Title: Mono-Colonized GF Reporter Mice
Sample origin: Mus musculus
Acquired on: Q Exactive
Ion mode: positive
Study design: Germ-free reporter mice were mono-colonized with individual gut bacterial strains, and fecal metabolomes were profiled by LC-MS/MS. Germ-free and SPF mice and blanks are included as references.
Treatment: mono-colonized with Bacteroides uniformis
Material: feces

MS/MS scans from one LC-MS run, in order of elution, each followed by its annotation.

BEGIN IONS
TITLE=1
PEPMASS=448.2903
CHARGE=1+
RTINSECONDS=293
97.065 100 C6H9O+
99.044 90 C5H7O2+
123.081 56
95.086 54 C7H11+
113.060 49 C6H9O2+
74.097 45
55.055 41 C4H7+
101.060 36 C5H9O2+
111.081 36 C7H11O+
121.102 34
69.070 32 C5H9+
123.117 32 C9H15+
83.086 30 C6H11+
57.034 28 C3H5O+
59.050 26 C3H7O+
115.076 24 C6H11O2+
109.102 23 C8H13+
99.081 23 C6H11O+
137.097 21
107.086 21 C8H11+
71.050 20 C4H7O+
157.086 18 C8H13O3+
END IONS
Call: The ion is C22H42NO8+. (p = 0.97)

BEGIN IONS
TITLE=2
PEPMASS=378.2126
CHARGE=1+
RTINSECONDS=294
99.044 100 C5H7O2+
97.065 89 C6H9O+
57.034 44 C3H5O+
71.049 35 C4H7O+
73.065 31 C4H9O+
113.060 31 C6H9O2+
55.055 31 C4H7+
59.050 29 C3H7O+
85.065 27 C5H9O+
101.060 23 C5H9O2+
87.044 23 C4H7O2+
69.070 21 C5H9+
123.081 19
55.018 19 C3H3O+
131.071 17 C6H11O3+
67.055 17 C5H7+
79.054 17 C6H7+
69.034 16 C4H5O+
111.081 16 C7H11O+
83.049 14 C5H7O+
115.076 14 C6H11O2+
95.086 12 C7H11+
END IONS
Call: The ion is C17H32NO8+. (p = 0.91).
Candidates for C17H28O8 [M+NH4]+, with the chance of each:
- C(OCC(COCC1CO1)(COCC1CO1)COCC1CO1)C1CO1, p=0.23
- other, p=0.77

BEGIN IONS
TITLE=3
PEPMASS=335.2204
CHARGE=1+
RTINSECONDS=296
335.220 100 C18H32NaO4+ (precursor)
123.081 58
109.101 28 C8H13+
319.225 24
95.086 18 C7H11+
97.065 15 C6H9O+
99.044 15 C5H7O2+
123.117 14 C9H15+
121.102 13
125.096 12 C8H13O+
69.070 12 C5H9+
149.133 12 C11H17+ (C7H15NaO4 lost)
107.086 12 C8H11+
317.209 11 C18H30NaO3+ (H2O lost)
137.097 11
111.081 10 C7H11O+
101.060 9 C5H9O2+
113.060 8 C6H9O2+
247.204 8 C15H28NaO+ (C3H4O3 lost)
81.070 8 C6H9+
119.086 8 C9H11+
83.086 8 C6H11+
END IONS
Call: The ion is C18H32NaO4+. Another ion of the same compound would help confirm this. (p = 0.96)

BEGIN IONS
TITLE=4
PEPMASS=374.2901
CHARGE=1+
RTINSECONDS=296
123.117 100 C9H15+
109.101 74 C8H13+
95.086 70 C7H11+
83.086 67 C6H11+
113.060 67 C6H9O2+
123.081 47
97.065 45 C6H9O+
121.101 41
358.196 40
69.070 39 C5H9+
81.070 39 C6H9+
101.060 36 C5H9O2+
99.044 36 C5H7O2+
107.086 34 C8H11+
135.117 30 C10H15+
99.081 30 C6H11O+
57.070 29 C4H9+
163.148 29 C12H19+
149.133 26 C11H17+
125.096 26 C8H13O+
141.128 25 C9H17O+
115.076 24 C6H11O2+
END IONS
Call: The ion is C20H40NO5+. (p = 0.99)

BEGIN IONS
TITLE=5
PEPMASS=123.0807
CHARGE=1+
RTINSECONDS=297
123.081 100
79.018 19 C5H3O+ (C3H8 lost)
81.070 12 C6H9+ (C2H2O lost)
88.023 11
56.965 7
70.013 5
95.086 4 C7H11+ (CO lost)
67.055 4 C5H7+ (C3H4O lost)
100.024 2
83.060 2
96.044 1
79.055 1 C6H7+ (C2H4O lost)
105.070 1 C8H9+ (H2O lost)
55.055 1 C4H7+ (C4H4O lost)
93.070 1 C7H9+ (CH2O lost)
97.029 1
84.045 1
112.040 1
107.060 1
81.014 1
57.070 1
END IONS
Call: Ion C8H11O+, likely [M+H]+ of C8H10O; structure open. (p = 0.98)

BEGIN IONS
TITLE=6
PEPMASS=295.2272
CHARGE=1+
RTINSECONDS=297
123.081 100
109.101 61 C8H13+ (C10H18O3 lost)
95.086 54 C7H11+
97.065 48 C6H9O+ (C12H22O2 lost)
90.977 41
121.101 40
69.070 36 C5H9+
123.117 35 C9H15+ (C9H16O3 lost)
99.044 33 C5H7O2+ (C13H24O lost)
107.086 29 C8H11+ (C10H20O3 lost)
137.096 27
83.086 27 C6H11+
135.117 24 C10H15+ (C8H16O3 lost)
125.096 24 C8H13O+ (C10H18O2 lost)
159.117 22 C12H15+ (C6H16O3 lost)
119.086 22 C9H11+ (C9H20O3 lost)
97.101 20 C7H13+ (C11H18O3 lost)
295.227 19 C18H31O3+ (precursor)
81.070 19 C6H9+
149.133 18 C11H17+ (C7H14O3 lost)
277.217 17 C18H29O2+ (H2O lost)
133.102 16 C10H13+ (C8H18O3 lost)
END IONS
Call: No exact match. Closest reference: FA 18:4 ([M+H]+ 277.2162), shifted by +18.0106 (+H2O). 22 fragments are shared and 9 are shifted. Ion formula C18H31O3+. Treat the relationship as a lead only.

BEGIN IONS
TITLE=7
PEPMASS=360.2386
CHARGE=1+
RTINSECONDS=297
99.044 100 C5H7O2+
109.101 86 C8H13+
97.065 76 C6H9O+
113.060 66 C6H9O2+
95.086 66 C7H11+
123.117 51 C9H15+
137.096 45
69.070 42 C5H9+
111.081 41 C7H11O+
123.081 40
83.086 39 C6H11+
81.070 35 C6H9+
121.101 32
115.076 31 C6H11O2+
107.086 30 C8H11+
93.070 28 C7H9+
55.055 26 C4H7+
85.065 24 C5H9O+
101.060 23 C5H9O2+
135.117 23 C10H15+
119.086 23 C9H11+
99.081 21 C6H11O+
END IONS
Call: Ion C18H34NO6+, likely [M+NH4]+ of C18H30O6; structure open. (p = 0.91)

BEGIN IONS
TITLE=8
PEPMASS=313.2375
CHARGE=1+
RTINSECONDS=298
109.101 100 C8H13+
123.117 77 C9H15+ (C9H18O4 lost)
95.086 65 C7H11+
69.070 58 C5H9+
121.102 56
83.086 52 C6H11+
107.086 43 C8H11+
97.065 39 C6H9O+
81.070 37 C6H9+
123.081 36
125.096 34 C8H13O+ (C10H20O3 lost)
149.133 33 C11H17+ (C7H16O4 lost)
137.133 33 C10H17+ (C8H16O4 lost)
97.101 32 C7H13+
269.248 32
139.112 29 C9H15O+ (C9H18O3 lost)
101.060 29
141.092 29 C8H13O2+ (C10H20O2 lost)
111.117 26 C8H15+
127.112 25 C8H15O+ (C10H18O3 lost)
85.065 23 C5H9O+
135.117 21 C10H15+ (C8H18O4 lost)
END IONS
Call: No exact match. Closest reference: FA 16:1 ([M+H]+ 255.2319), shifted by +58.0055 (+C2H2O2). 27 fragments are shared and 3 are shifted. That gives C18H32O4 ([M+H]+). The formula is firmer than the structure.

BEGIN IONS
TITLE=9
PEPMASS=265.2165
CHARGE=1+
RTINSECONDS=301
109.101 100 C8H13+ (C9H16O2 lost)
123.081 54
69.070 52 C5H9+ (C12H20O2 lost)
95.086 52 C7H11+ (C10H18O2 lost)
123.117 46 C9H15+ (C8H14O2 lost)
121.101 40
265.216 39 C17H29O2+ (precursor)
149.133 38 C11H17+ (C6H12O2 lost)
107.086 32 C8H11+ (C9H18O2 lost)
125.096 28 C8H13O+ (C9H16O lost)
133.102 28 C10H13+ (C7H16O2 lost)
119.086 28 C9H11+ (C8H18O2 lost)
83.086 28 C6H11+ (C11H18O2 lost)
81.070 27 C6H9+ (C11H20O2 lost)
189.164 25 C14H21+ (C3H8O2 lost)
169.086 22
97.065 22 C6H9O+ (C11H20O lost)
151.148 19 C11H19+ (C6H10O2 lost)
109.065 19 C7H9O+ (C10H20O lost)
135.117 19 C10H15+ (C7H14O2 lost)
159.117 18
147.117 15 C11H15+ (C6H14O2 lost)
END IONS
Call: The ion is C17H29O2+. (p = 1.00)

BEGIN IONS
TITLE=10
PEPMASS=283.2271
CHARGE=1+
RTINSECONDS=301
109.101 100 C8H13+ (C9H18O3 lost)
265.216 52 C17H29O2+ (H2O lost)
95.086 52 C7H11+ (C10H20O3 lost)
123.117 36 C9H15+ (C8H16O3 lost)
149.133 30 C11H17+ (C6H14O3 lost)
123.081 28
83.086 27 C6H11+
121.101 26
69.070 23 C5H9+
107.086 22 C8H11+ (C9H20O3 lost)
135.117 21 C10H15+ (C7H16O3 lost)
97.065 20 C6H9O+ (C11H22O2 lost)
189.164 19
125.096 16 C8H13O+ (C9H18O2 lost)
133.102 16 C10H13+ (C7H18O3 lost)
137.097 13
81.070 13 C6H9+
151.149 13
101.060 13 C5H9O2+ (C12H22O lost)
97.101 12 C7H13+ (C10H18O3 lost)
110.105 11
119.086 11 C9H11+ (C8H20O3 lost)
END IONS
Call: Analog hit: FA 16:1 | [M+H-H2O]+ | delta +46.0055 | +CH2O2. 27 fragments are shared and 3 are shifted. That gives C17H31O3+. Treat the relationship as a lead only.

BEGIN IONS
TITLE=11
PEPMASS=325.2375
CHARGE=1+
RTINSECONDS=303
289.216 100 C19H29O2+ (2 H2O lost)
113.060 77 C6H9O2+
261.221 74 C18H29O+ (CH2O2 + H2O lost)
109.101 73 C8H13+
279.232 71 C18H31O2+ (CH2O2 lost)
307.227 68 C19H31O3+ (H2O lost)
151.148 60 C11H19+ (C8H14O4 lost)
137.096 60
121.101 58
69.070 47 C5H9+
95.086 47 C7H11+
101.060 43 C5H9O2+
123.117 43 C9H15+
177.128 41 C12H17O+ (C7H16O3 lost)
151.112 37 C10H15O+ (C9H18O3 lost)
97.065 32 C6H9O+
123.081 30
97.101 28 C7H13+
135.117 27 C10H15+ (C9H18O4 lost)
83.086 27 C6H11+
179.144 25 C12H19O+ (C7H14O3 lost)
290.220 24
END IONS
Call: The ion is C19H33O4+. (p = 0.98)

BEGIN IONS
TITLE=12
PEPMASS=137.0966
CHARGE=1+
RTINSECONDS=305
137.097 100
95.086 91 C7H11+ (C2H2O lost)
109.101 47 C8H13+ (CO lost)
95.060 34
67.055 33 C5H7+ (C4H6O lost)
97.065 29 C6H9O+ (C3H4 lost)
111.056 29
81.070 28 C6H9+ (C3H4O lost)
121.101 23
93.070 23 C7H9+ (C2H4O lost)
96.044 18
113.964 15
56.965 12
79.055 11 C6H7+ (C3H6O lost)
109.065 10 C7H9O+ (C2H4 lost)
122.073 10 C8H10O+•
91.054 10 C7H7+ (C2H6O lost)
110.060 9
95.049 8 C6H7O+ (C3H6 lost)
121.065 8 C8H9O+ (CH4 lost)
70.029 8
121.040 7
END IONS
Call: The ion is C9H13O+. (p = 1.00)

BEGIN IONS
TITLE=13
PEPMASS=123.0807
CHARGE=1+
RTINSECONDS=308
123.081 100
79.018 34 C5H3O+ (C3H8 lost)
88.023 24
81.070 11 C6H9+ (C2H2O lost)
56.965 9
70.013 6
95.086 5 C7H11+ (CO lost)
67.055 3 C5H7+ (C3H4O lost)
83.060 2
84.045 2
100.024 2
96.044 1
105.070 1 C8H9+ (H2O lost)
79.054 1
55.055 1
97.065 1
107.061 1
93.070 1
91.889 1
90.020 1
97.029 1
82.074 1
END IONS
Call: Ion C8H11O+, likely [M+H]+ of C8H10O; structure open. (p = 0.99)

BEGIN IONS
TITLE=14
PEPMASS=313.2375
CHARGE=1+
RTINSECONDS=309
109.101 100 C8H13+
295.227 86 C18H31O3+ (H2O lost)
95.086 68 C7H11+
83.086 57 C6H11+
121.102 53
277.217 52 C18H29O2+ (2 H2O lost)
123.117 48 C9H15+ (C9H18O4 lost)
69.070 48 C5H9+
97.065 45 C6H9O+
107.086 42 C8H11+
81.070 41 C6H9+
123.081 41
135.117 32 C10H15+ (C8H18O4 lost)
57.070 27 C4H9+
161.133 24 C12H17+ (C6H16O4 lost)
99.081 23 C6H11O+
55.055 22 C4H7+
137.133 22 C10H17+ (C8H16O4 lost)
71.086 21 C5H11+
97.101 21 C7H13+
113.060 21 C6H9O2+
127.112 20 C8H15O+ (C10H18O3 lost)
END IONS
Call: The ion is C18H33O4+. (p = 1.00)

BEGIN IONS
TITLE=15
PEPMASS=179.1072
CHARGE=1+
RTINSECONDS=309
123.081 100
137.097 41
121.102 32
179.107 25 C11H15O2+ (precursor)
111.969 16
95.086 10 C7H11+ (C4H4O2 lost)
135.117 9 C10H15+ (CO2 lost)
121.065 9 C8H9O+ (C3H6O lost)
73.029 8 C3H5O2+ (C8H10 lost)
93.070 8 C7H9+ (C4H6O2 lost)
88.022 8
133.102 7 C10H13+ (CH2O2 lost)
119.086 7 C9H11+ (C2H4O2 lost)
161.096 7 C11H13O+ (H2O lost)
109.101 6 C8H13+ (C3H2O2 lost)
107.086 5 C8H11+ (C3H4O2 lost)
139.964 5
123.117 5 C9H15+ (C2O2 lost)
129.980 5
122.105 4
163.112 4
139.988 3
END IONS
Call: The ion is C11H15O2+. (p = 1.00).
Candidates, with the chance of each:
- CC1=CC(=O)CC(C)(C)C1=CC=O as [M+H]+, p=0.06
- Loliolide, CC1(C)CC(O)CC2(C)OC(=O)C=C12 as [M+H-H2O]+, p=0.04
- other, p=0.90

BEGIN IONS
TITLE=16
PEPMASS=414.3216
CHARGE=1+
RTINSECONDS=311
109.101 100 C8H13+
119.086 82 C9H11+
123.117 82 C9H15+
123.081 76
97.065 66 C6H9O+
95.086 57 C7H11+
121.101 56
69.070 55 C5H9+
107.086 47 C8H11+
83.086 39 C6H11+
149.133 36 C11H17+
99.044 34 C5H7O2+
113.060 34 C6H9O2+
137.097 32
111.081 30
125.096 28 C8H13O+
135.117 27 C10H15+
163.148 24 C12H19+
101.060 23
111.044 23 C6H7O2+
109.065 21 C7H9O+
99.081 21 C6H11O+
END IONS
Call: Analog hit: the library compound | CCCCCCCCCCCCCCC(=O)NC(CCC(=O)O)C(=O)O | [M+H]+ | delta +42.0470 | +C3H6. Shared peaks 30, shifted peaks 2. That gives C23H43NO5 ([M+H]+). The link is tentative.

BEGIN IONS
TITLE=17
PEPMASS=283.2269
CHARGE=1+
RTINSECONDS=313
109.101 100 C8H13+ (C9H18O3 lost)
265.216 78 C17H29O2+ (H2O lost)
95.086 76 C7H11+ (C10H20O3 lost)
123.117 67 C9H15+ (C8H16O3 lost)
69.070 50 C5H9+
149.133 45 C11H17+ (C6H14O3 lost)
121.102 44
107.086 41 C8H11+ (C9H20O3 lost)
125.096 38 C8H13O+ (C9H18O2 lost)
80.948 38
123.081 35
97.065 33 C6H9O+ (C11H22O2 lost)
81.070 33 C6H9+
219.211 32 C16H27+ (CH2O2 + H2O lost)
135.117 31 C10H15+ (C7H16O3 lost)
57.070 29 C4H9+
97.101 28 C7H13+ (C10H18O3 lost)
127.112 27
247.206 27
83.086 26 C6H11+
189.164 26
111.081 25 C7H11O+ (C10H20O2 lost)
END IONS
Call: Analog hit: FA 16:1 | [M+H-H2O]+ | delta +46.0055 | +CH2O2. 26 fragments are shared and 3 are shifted. Ion formula C17H31O3+. The scaffold is a hypothesis.

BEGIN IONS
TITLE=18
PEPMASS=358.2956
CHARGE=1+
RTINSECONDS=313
123.081 100
109.101 81 C8H13+
95.086 60 C7H11+
305.248 52 C20H33O2+ (2 H2O + NH3 lost)
123.117 47 C9H15+
121.101 34
323.258 33 C20H35O3+ (H2O + NH3 lost)
69.070 30 C5H9+
135.117 29 C10H15+
83.086 25 C6H11+
151.148 25 C11H19+
149.133 22 C11H17+
137.133 22 C10H17+
99.081 21 C6H11O+
113.060 21 C6H9O2+
125.096 19 C8H13O+
295.264 19 C19H35O2+ (CH5NO2 lost)
81.070 18 C6H9+
107.086 18 C8H11+
97.065 17 C6H9O+
101.060 15 C5H9O2+
111.081 15 C7H11O+
END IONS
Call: The ion is C20H40NO4+. (p = 1.00)

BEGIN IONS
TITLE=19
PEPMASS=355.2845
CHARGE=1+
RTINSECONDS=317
109.101 100 C8H13+
123.117 48 C9H15+
123.081 37
149.133 37 C11H17+
95.086 36 C7H11+
90.977 35
121.102 35
81.070 25 C6H9+
83.086 24 C6H11+
107.086 22 C8H11+
69.070 20 C5H9+
220.935 19
135.117 19 C10H15+
337.274 17 C21H37O3+ (H2O lost)
151.149 17 C11H19+
119.086 16 C9H11+
137.096 15
97.065 15 C6H9O+
113.060 15 C6H9O2+
99.081 15 C6H11O+
99.044 14 C5H7O2+
127.112 13 C8H15O+
END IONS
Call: Ion C21H39O4+, likely [M+H]+ of C21H38O4; structure open. (p = 0.78)

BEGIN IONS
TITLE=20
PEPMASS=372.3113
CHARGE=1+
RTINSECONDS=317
109.101 100 C8H13+
95.086 44 C7H11+
149.133 40 C11H17+
121.102 40
123.117 36 C9H15+
337.274 33 C21H37O3+ (H2O + NH3 lost)
83.086 31 C6H11+
123.081 31
151.148 31 C11H19+
69.070 29 C5H9+
107.086 25 C8H11+
99.081 23 C6H11O+
135.117 22 C10H15+
81.070 20 C6H9+
137.097 19
127.112 19 C8H15O+
113.060 19 C6H9O2+
125.097 18 C8H13O+
97.101 18 C7H13+
155.107 17 C9H15O2+
161.133 17 C12H17+
90.977 16
END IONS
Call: The ion is C21H42NO4+. (p = 1.00)

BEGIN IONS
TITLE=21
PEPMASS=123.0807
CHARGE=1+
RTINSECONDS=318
123.081 100
79.018 33 C5H3O+ (C3H8 lost)
88.023 22
81.070 12 C6H9+ (C2H2O lost)
56.965 10
70.013 7
95.086 5 C7H11+ (CO lost)
83.061 4
67.055 4 C5H7+ (C3H4O lost)
84.044 3
100.024 2
105.070 2 C8H9+ (H2O lost)
96.044 2
107.061 1
112.040 1
97.028 1
79.054 1
55.055 1
81.014 1
57.070 1
69.070 1
82.014 1
END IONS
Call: Ion C8H11O+, likely [M+H]+ of C8H10O; structure open. (p = 0.99)

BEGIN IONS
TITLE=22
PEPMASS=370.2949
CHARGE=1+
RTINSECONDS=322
109.101 100 C8H13+
123.117 52 C9H15+
149.133 51 C11H17+
95.086 51 C7H11+
121.101 39
69.070 39 C5H9+
337.274 25
83.086 25 C6H11+
90.977 23
123.081 20
113.060 20 C6H9O2+
81.070 19 C6H9+
135.117 19 C10H15+
107.086 19 C8H11+
111.117 17 C8H15+
137.096 17
277.216 17 C18H29O2+ (C3H11NO2 lost)
155.107 17 C9H15O2+
295.227 17 C18H31O3+ (C3H9NO lost)
97.065 15 C6H9O+
137.133 15 C10H17+
151.148 15 C11H19+
END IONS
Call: Ion C21H40NO4+, likely [M+NH4]+ of C21H36O4; structure open. (p = 0.92)

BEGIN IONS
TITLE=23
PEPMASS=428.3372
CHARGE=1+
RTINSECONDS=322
109.101 100 C8H13+
123.117 72 C9H15+
123.081 69
95.086 53 C7H11+
121.101 42
69.070 40 C5H9+
107.086 40 C8H11+
97.065 38 C6H9O+
347.294 33 C23H39O2+ (CH7NO3 lost)
375.289 31 C24H39O3+ (2 H2O + NH3 lost)
81.070 30 C6H9+
83.086 29 C6H11+
151.148 29 C11H19+
125.096 27 C8H13O+
137.096 27
149.133 27 C11H17+
99.044 25 C5H7O2+
99.081 24 C6H11O+
113.060 24 C6H9O2+
135.117 24 C10H15+
137.133 23 C10H17+
97.101 22 C7H13+
END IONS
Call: Ion C24H46NO5+, likely [M+NH4]+ of C24H42O5; structure open. (p = 0.98)

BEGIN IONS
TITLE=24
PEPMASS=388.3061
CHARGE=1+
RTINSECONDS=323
69.070 100 C5H9+
109.101 68 C8H13+
83.086 61 C6H11+
95.086 51 C7H11+
123.117 36 C9H15+
137.097 35
113.060 28 C6H9O2+
155.107 27 C9H15O2+
121.101 24
81.070 22 C6H9+
123.081 20
55.055 19 C4H7+
99.081 18 C6H11O+
111.117 18 C8H15+
97.101 18 C7H13+
107.086 18 C8H11+
161.133 17 C12H17+
125.133 17 C9H17+
149.133 17 C11H17+
217.195 17
97.065 15 C6H9O+
175.148 15 C13H19+
END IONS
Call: Ion C21H42NO5+, likely [M+NH4]+ of C21H38O5; structure open. (p = 0.95)

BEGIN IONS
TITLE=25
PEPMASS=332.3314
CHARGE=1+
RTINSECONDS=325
332.331 100 C23H42N+ (precursor)
91.054 48 C7H7+
240.269 24 C16H34N+ (C7H8 lost)
58.066 16 C3H8N+
119.086 5 C9H11+
241.272 4
92.058 4
97.065 1
95.086 1
109.101 1
59.069 1
123.117 1
101.060 1
121.101 1
END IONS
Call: The ion is C23H42N+. (p = 1.00)
